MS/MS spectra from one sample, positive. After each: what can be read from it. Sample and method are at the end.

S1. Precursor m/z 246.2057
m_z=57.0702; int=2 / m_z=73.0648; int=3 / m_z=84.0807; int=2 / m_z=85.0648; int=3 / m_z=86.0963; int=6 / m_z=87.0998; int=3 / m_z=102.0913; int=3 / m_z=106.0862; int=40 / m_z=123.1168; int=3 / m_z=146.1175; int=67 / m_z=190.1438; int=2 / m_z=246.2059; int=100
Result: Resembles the [M+H]+ spectrum of 4-Hydroxy-1-(2-hydroxyethyl)-2,2,6,6-tetramethylpiperidine (CC1(C)CC(O)CC(C)(C)N1CCO, m/z 202.1802); the precursor differs by +C2H4O. (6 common, 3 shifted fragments) So [M+H]+ of C13H27NO3. The formula is firmer than the structure. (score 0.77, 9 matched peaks). tR 784 s.
Peak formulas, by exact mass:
  246.2059 = C13H28NO3+ (precursor)
  146.1175 = C7H16NO2+ (C6H12O lost)
  123.1168 = C9H15+ (C4H13NO3 lost)
  106.0862 = C4H12NO2+ (C9H16O lost)
  102.0913 = C5H12NO+ (C8H16O2 lost)
  85.0648 = C5H9O+ (C8H19NO2 lost)
  84.0807 = C5H10N+ (C8H18O3 lost)
  57.0702 = C4H9+ (C9H19NO3 lost)

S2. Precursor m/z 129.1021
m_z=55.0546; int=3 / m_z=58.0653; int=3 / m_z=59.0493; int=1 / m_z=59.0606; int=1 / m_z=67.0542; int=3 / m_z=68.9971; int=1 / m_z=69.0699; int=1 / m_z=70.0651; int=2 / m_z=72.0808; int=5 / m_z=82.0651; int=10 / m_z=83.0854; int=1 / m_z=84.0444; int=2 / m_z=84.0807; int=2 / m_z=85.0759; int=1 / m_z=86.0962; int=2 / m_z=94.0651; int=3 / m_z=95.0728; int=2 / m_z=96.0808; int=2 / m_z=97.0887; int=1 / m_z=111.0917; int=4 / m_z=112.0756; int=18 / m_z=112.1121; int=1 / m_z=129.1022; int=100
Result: Composition C6H13N2O+; not identified further. tR 782 s.
Peak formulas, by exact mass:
  129.1022 = C6H13N2O+ (precursor)
  112.0756 = C6H10NO+ (NH3 lost)
  111.0917 = C6H11N2+ (H2O lost)
  94.0651 = C6H8N+ (H2O + NH3 lost)
  86.0962 = C5H12N+ (HNCO lost)
  84.0807 = C5H10N+ (CH3NO lost)
  84.0444 = C4H6NO+ (C2H7N lost)
  82.0651 = C5H8N+ (CH5NO lost)
  72.0808 = C4H10N+ (C2H3NO lost)
  70.0651 = C4H8N+ (C2H5NO lost)
  69.0699 = C5H9+ (CH4N2O lost)
  67.0542 = C5H7+ (CH6N2O lost)
  58.0653 = C3H8N+ (C3H5NO lost)
  55.0546 = C4H7+ (C2H6N2O lost)

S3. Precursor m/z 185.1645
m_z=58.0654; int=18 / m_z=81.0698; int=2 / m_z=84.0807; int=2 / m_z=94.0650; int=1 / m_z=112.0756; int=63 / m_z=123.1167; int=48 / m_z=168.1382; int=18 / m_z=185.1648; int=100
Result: Composition C10H21N2O+; not identified further. tR 813 s.
Peak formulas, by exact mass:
  185.1648 = C10H21N2O+ (precursor)
  168.1382 = C10H18NO+ (NH3 lost)
  123.1167 = C9H15+ (CH6N2O lost)
  112.0756 = C6H10NO+ (C4H11N lost)
  58.0654 = C3H8N+ (C7H13NO lost)

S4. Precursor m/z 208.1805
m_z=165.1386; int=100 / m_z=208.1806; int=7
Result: Composition C12H22N3+; not identified further. tR 784 s.
Peak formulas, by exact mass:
  208.1806 = C12H22N3+ (precursor)
  165.1386 = C10H17N2+ (C2H5N lost)

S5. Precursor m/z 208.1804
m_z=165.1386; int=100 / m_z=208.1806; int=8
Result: Composition C12H22N3+; not identified further. tR 815 s.
Peak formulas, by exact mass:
  208.1806 = C12H22N3+ (precursor)
  165.1386 = C10H17N2+ (C2H5N lost)

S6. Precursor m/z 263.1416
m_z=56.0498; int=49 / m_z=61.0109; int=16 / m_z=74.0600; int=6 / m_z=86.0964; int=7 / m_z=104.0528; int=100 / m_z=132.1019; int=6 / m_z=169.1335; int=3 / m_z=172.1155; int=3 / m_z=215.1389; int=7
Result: Likely formula C11H22N2O3S ([M+H]+, ion C11H23N2O3S+). Class: Carboxylic acids and derivatives. tR 821 s.
Peak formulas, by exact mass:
  215.1389 = C10H19N2O3+ (CH4S lost)
  132.1019 = C6H14NO2+ (C5H9NOS lost)
  104.0528 = C4H10NS+ (C7H13NO3 lost)
  86.0964 = C5H12N+ (C6H11NO3S lost)
  74.0600 = C3H8NO+ (C8H15NO2S lost)
  61.0109 = C2H5S+
  56.0498 = C3H6N+
Chance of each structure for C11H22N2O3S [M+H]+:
  methionylisoleucine, CCC(C)C(NC(=O)C(N)CCSC)C(=O)O (0.42)
  Met-Leu, CSCCC(N)C(=O)NC(CC(C)C)C(=O)O (0.17)
  other (0.41)

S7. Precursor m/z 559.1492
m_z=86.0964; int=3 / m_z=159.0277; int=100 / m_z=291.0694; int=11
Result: Composition C20H24N8NaO10+; not identified further. Class: Purine nucleosides. tR 819 s.
Peak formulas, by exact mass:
  159.0277 = C5H4N4NaO+
Chance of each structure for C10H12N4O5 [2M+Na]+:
  Inosine, O=c1nc[nH]c2c1ncn2C1OC(CO)C(O)C1O (0.30)
  2-(hydroxymethyl)-5-purin-9-yloxyoxolane-3,4-diol, OCC1OC(On2cnc3cncnc32)C(O)C1O (0.04)
  2-(hydroxymethyl)-5-(2-hydroxypurin-9-yl)oxolane-3,4-diol, O=c1nc2c(c[nH]1)ncn2C1OC(CO)C(O)C1O (0.03)
  other (0.63)

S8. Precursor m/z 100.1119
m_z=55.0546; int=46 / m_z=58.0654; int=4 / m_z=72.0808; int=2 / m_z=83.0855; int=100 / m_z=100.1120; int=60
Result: Composition C6H14N+; not identified further. Class: Organonitrogen compounds. tR 776 s.
Peak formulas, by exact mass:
  100.1120 = C6H14N+ (precursor)
  83.0855 = C6H11+ (NH3 lost)
  58.0654 = C3H8N+ (C3H6 lost)
  55.0546 = C4H7+ (C2H7N lost)

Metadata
Species: Mus musculus
Instrument: Thermo Exactive Plus Orbitrap
Method: HILIC, positive mode
Time: 9 h
Material: bone marrow-derived macrophages
Treatment: cystine starvation
Genotype: wild type
Run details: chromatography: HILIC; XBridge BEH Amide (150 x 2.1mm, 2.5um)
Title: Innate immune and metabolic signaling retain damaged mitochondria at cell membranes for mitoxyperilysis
